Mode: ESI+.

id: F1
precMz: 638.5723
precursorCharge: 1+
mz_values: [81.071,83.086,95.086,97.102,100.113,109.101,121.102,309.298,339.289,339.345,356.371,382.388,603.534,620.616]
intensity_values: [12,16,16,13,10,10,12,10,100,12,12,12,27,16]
ion: ["C6H9+","C6H11+","C7H11+","C7H13+","C6H14N+","C8H13+","C9H13+",null,null,null,null,null,null,null]
Interpretation: Head-group and chain ions give diacylglycerol: DG 18:1_18:1, C39H72O5, [M+NH4]+. Double-bond positions are not determined. Retention time: 22.4 min.

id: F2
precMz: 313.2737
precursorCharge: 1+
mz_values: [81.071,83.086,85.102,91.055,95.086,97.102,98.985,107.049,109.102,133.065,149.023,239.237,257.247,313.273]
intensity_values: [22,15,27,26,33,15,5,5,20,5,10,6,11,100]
ion: ["C6H9+","C6H11+","C6H13+","C7H7+","C7H11+","C7H13+",null,"C7H7O+","C8H13+",null,null,null,null,"precursor"]
Interpretation: Ion formula C19H37O3+; adduct and structure open. Possibly formed in the source. Retention time: 22.6 min.

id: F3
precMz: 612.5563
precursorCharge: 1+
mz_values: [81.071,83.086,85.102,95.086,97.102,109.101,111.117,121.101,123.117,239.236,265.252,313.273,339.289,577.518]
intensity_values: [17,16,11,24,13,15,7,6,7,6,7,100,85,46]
ion: ["C6H9+","C6H11+","C6H13+","C7H11+","C7H13+","C8H13+","C8H15+","C9H13+","C9H15+",null,null,null,null,null]
Interpretation: Head-group and chain ions give diacylglycerol: DG 16:0_18:1, C37H70O5, [M+NH4]+. Double-bond positions are not determined. Retention time: 22.9 min.

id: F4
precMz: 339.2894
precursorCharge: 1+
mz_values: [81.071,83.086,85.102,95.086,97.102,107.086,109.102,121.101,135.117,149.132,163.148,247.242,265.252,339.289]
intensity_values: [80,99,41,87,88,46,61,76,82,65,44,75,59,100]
ion: ["C6H9+","C6H11+","C6H13+","C7H11+","C7H13+","C8H11+","C8H13+","C9H13+","C10H15+","C11H17+","C12H19+","C18H31+",null,"precursor"]
Interpretation: C21H39O3+; most likely C21H40O4 as [M+H-H2O]+. No structure assigned. Likely class: Glycerolipids. Retention time: 23.1 min.

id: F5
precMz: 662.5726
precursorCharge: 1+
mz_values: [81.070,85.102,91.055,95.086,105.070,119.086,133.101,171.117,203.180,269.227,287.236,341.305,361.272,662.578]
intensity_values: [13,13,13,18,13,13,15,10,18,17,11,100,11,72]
ion: [null,null,"C7H7+","C7H11+","C8H9+","C9H11+","C10H13+","C13H15+","C15H23+","C20H29+",null,null,null,"precursor"]
Interpretation: [M+NH4]+ of DG 18:0_20:4, C41H72O5; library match, given at the level the spectrum supports. Retention time: 23.1 min.

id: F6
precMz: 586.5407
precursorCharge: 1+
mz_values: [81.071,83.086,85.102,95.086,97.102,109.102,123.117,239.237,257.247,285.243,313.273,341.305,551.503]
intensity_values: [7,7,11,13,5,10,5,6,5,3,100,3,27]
ion: ["C6H9+","C6H11+","C6H13+","C7H11+","C7H13+","C8H13+","C9H15+",null,null,null,null,null,null]
Interpretation: Level 3: DG 16:0_16:0 | C35H68O5 | [M+NH4]+. Branching and the place of the chain on the backbone are not determined. Retention time: 23.2 min.

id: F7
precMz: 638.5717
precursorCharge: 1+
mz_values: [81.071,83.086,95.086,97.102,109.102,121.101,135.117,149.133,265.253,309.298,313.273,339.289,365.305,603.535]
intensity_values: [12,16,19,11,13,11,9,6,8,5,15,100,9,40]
ion: ["C6H9+","C6H11+","C7H11+","C7H13+","C8H13+","C9H13+","C10H15+","C11H17+",null,null,null,null,null,"C39H71O4+"]
Interpretation: Level 3: DG 18:1_18:1 | C39H72O5 | [M+NH4]+. Retention time: 23.3 min.

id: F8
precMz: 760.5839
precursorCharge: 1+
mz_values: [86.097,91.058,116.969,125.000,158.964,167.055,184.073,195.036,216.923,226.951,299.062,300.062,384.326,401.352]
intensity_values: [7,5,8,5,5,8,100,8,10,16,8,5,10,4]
ion: ["C5H12N+",null,null,"C2H6O4P+",null,null,"C5H15NO4P+",null,null,null,null,null,"C26H42NO+",null]
Interpretation: PC 34:1, C42H82NO8P, [M+H]+; phosphatidylcholine by its class-specific fragments. Retention time: 23.4 min.

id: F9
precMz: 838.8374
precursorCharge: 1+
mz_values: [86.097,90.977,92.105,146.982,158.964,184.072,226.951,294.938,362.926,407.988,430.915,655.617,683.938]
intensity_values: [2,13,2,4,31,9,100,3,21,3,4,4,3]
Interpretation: Unassigned. Retention time: 23.8 min.

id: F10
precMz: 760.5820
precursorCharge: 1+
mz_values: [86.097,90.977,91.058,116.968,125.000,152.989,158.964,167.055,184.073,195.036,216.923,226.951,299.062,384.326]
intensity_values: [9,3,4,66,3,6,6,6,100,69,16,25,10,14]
ion: ["C5H12N+",null,null,null,null,null,null,null,"C5H15NO4P+",null,null,null,null,null]
Interpretation: Lipid: PC 34:1 (C42H82NO8P, [M+H]+). Only the total of carbons and double bonds is known. Retention time: 23.8 min.

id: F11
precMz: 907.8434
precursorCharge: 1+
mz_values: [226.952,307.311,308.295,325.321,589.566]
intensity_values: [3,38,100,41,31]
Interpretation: No annotation. Retention time: 23.9 min.

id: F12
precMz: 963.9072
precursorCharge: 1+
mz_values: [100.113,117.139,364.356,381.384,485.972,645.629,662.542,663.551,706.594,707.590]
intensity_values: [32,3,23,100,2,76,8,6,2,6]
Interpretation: No annotation. Retention time: 24.0 min.

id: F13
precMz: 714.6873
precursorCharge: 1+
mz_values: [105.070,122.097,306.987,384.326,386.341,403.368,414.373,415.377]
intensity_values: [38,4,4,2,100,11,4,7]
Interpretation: Unknown. Retention time: 24.2 min.

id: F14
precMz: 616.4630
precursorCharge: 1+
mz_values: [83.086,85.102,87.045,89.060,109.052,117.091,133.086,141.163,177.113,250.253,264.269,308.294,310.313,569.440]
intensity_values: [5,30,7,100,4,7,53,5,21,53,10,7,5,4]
ion: ["C6H11+","C6H13+","C4H7O2+","C4H9O2+",null,"C6H13O2+","C6H13O3+","C10H21+","C8H17O4+","C17H32N+","C18H34N+",null,null,null]
Interpretation: Ion formula C30H66NO11+; adduct and structure open. Retention time: 24.3 min.

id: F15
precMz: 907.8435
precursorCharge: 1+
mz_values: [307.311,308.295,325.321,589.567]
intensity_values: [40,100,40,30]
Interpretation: Unassigned. Retention time: 24.6 min.

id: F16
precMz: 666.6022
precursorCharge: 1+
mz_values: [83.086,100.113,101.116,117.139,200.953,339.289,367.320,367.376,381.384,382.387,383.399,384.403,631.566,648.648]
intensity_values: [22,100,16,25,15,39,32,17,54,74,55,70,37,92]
ion: ["C6H11+","C6H14N+",null,null,null,null,null,null,null,null,null,null,"C41H75O4+",null]
Interpretation: Precursor ion composition C41H80NO5+; no structure assigned. Retention time: 24.8 min.

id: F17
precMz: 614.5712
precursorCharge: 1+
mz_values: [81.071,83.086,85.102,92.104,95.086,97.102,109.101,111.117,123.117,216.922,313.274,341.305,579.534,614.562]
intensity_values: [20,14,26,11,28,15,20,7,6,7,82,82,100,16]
ion: ["C6H9+","C6H11+","C6H13+",null,"C7H11+","C7H13+","C8H13+","C8H15+","C9H15+",null,null,null,null,null]
Interpretation: Level 3: DG 16:0_18:0 | C37H72O5 | [M+NH4]+. The spectrum gives chain length, not branching or attachment site. Retention time: 24.8 min.

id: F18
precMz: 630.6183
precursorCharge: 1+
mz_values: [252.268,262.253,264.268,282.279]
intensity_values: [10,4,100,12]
ion: [null,"C18H32N+",null,null]
Interpretation: ceramide; Cer 18:1;O2/24:1; C42H81NO3; [M+H-H2O]+. Retention time: 24.9 min.

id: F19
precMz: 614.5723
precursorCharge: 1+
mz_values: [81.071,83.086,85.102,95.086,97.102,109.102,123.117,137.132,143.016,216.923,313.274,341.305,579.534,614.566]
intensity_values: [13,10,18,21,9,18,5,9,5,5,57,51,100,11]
ion: ["C6H9+","C6H11+","C6H13+","C7H11+","C7H13+","C8H13+","C9H15+","C10H17+",null,null,null,null,null,null]
Interpretation: Lipid: DG 16:0_18:0 (C37H72O5, [M+NH4]+). Retention time: 25.4 min.

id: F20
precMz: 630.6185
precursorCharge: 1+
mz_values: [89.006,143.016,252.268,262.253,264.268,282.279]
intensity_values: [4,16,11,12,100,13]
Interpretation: ceramide; Cer 18:1;O2/24:1; C42H81NO3; [M+H-H2O]+. Retention time: 25.5 min.

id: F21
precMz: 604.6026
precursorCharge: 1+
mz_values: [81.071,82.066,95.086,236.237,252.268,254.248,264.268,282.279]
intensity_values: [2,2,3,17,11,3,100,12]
ion: [null,null,null,"C16H30N+",null,null,null,null]
Interpretation: Lipid: Cer 18:1;O2/22:0 (C40H79NO3, [M+H-H2O]+). Double-bond positions are not determined. Retention time: 25.7 min.

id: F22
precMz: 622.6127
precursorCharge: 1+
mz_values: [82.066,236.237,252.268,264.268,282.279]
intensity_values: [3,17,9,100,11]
ion: [null,"C16H30N+",null,null,null]
Interpretation: Cer 18:1;O2/22:0, C40H79NO3, [M+H]+; ceramide by its class-specific fragments. Double-bond positions are not determined. Retention time: 25.7 min.

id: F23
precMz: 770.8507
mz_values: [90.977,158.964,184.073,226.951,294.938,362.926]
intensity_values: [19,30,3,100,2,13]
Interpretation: No annotation. Retention time: 25.8 min.

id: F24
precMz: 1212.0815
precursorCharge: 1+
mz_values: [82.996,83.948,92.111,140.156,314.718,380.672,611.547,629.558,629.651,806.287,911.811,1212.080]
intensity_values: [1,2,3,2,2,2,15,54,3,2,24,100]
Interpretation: Not annotated. Retention time: 26.1 min.

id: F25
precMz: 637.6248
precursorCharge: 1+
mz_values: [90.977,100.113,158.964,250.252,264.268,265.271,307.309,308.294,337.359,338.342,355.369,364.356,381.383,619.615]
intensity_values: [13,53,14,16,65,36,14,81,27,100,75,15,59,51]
ion: [null,"C6H14N+",null,null,null,null,null,null,"C22H45N2+","C22H44NO+","C22H47N2O+",null,null,"C40H79N2O2+"]
Interpretation: C40H81N2O3+; most likely C40H80N2O3 as [M+H]+. No structure assigned. Retention time: 26.5 min.
Chance of each structure for C40H80N2O3 [M+H]+: CCCCCCCCCCCCCCCCCCCC(=O)NCCNC(=O)CCCCCCCCCCC(O)CCCCCC (in silico) (13%); 12-hydroxy-N-[4-(octadecanoylamino)butyl]octadecanamide, CCCCCCCCCCCCCCCCCC(=O)NCCCCNC(=O)CCCCCCCCCCC(O)CCCCCC (4%); other (83%)

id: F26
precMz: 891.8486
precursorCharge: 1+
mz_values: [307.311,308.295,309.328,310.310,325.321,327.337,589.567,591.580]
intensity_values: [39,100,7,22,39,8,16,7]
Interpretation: Unknown. Retention time: 26.6 min.

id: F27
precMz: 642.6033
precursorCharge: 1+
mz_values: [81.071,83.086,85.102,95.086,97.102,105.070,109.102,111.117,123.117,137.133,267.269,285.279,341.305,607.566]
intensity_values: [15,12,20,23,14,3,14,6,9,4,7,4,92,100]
ion: ["C6H9+","C6H11+","C6H13+","C7H11+","C7H13+",null,"C8H13+","C8H15+","C9H15+",null,"C18H35O+",null,null,null]
Interpretation: DG 18:0_18:0, C39H76O5, [M+NH4]+; diacylglycerol by its class-specific fragments. Branching and the place of the chain on the backbone are not determined. Retention time: 26.8 min.

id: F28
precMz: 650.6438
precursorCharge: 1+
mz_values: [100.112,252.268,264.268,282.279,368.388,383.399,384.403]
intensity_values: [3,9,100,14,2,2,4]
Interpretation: [M+H]+ of Cer 18:1;O2/24:0, C42H83NO3 (rule-based lipid annotation). Retention time: 27.1 min.

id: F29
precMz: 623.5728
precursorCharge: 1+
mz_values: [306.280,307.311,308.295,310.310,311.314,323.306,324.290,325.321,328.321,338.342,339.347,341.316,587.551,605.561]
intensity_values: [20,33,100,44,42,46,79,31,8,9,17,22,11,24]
ion: ["C20H36NO+","C20H39N2+","C20H38NO+",null,null,"C20H39N2O+","C20H38NO2+",null,null,"C22H44NO+",null,null,null,null]
Interpretation: C38H75N2O4+; most likely C38H74N2O4 as [M+H]+. No structure assigned. Retention time: 27.2 min.
Chance of each structure for C38H74N2O4 [M+H]+: CCCCCCC(O)CC=CCCCCCCCC(=O)NCCNC(=O)CCCCCCCCCCC(O)CCCCCC (in silico) (10%); other (90%)

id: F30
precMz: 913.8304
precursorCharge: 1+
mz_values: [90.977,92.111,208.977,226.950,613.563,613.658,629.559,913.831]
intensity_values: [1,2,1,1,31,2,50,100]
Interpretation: Unassigned. Retention time: 27.3 min.

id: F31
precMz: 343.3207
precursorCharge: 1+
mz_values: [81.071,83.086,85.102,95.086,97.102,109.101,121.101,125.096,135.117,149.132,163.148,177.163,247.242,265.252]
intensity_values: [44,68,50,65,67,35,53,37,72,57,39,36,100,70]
ion: ["C6H9+","C6H11+","C6H13+","C7H11+","C7H13+","C8H13+","C9H13+","C8H13O+","C10H15+","C11H17+","C12H19+","C13H21+","C18H31+",null]
Interpretation: C21H43O3+; most likely C21H42O3 as [M+H]+. No structure assigned. Likely class: Fatty Acyls. Retention time: 27.4 min.

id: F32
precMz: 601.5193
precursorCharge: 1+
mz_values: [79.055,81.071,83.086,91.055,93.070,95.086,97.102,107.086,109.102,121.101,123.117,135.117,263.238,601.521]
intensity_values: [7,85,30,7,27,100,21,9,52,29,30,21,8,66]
ion: ["C6H7+","C6H9+","C6H11+","C7H7+","C7H9+","C7H11+","C7H13+","C8H11+","C8H13+","C9H13+","C9H15+","C10H15+","C18H31O+","precursor"]
Interpretation: C39H69O4+; most likely C39H70O5 as [M+H-H2O]+. No structure assigned. Retention time: 28.5 min.

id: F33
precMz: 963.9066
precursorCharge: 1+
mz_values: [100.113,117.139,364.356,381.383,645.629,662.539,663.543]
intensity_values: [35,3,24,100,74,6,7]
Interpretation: Unknown. Retention time: 28.5 min.

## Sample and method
Organism: Homo sapiens
Mass spectrometer: Exactive (Thermo Scientific)
Strain: HepG2
Material: hepatoma cells
Treatment: untreated control
Extract: chloroform/methanol
Data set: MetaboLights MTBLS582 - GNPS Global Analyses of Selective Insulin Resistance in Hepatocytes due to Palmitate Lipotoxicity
Tags: Homo sapiens
